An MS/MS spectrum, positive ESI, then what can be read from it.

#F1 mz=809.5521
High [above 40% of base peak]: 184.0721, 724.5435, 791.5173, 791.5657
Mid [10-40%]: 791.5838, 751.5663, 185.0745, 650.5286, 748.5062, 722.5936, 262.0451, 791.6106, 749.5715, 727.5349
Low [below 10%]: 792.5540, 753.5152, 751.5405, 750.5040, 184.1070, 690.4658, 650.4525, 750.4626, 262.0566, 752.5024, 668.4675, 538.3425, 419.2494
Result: Unknown. Eluted at 330 s.

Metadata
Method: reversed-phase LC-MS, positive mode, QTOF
Run type: pooled QC
Data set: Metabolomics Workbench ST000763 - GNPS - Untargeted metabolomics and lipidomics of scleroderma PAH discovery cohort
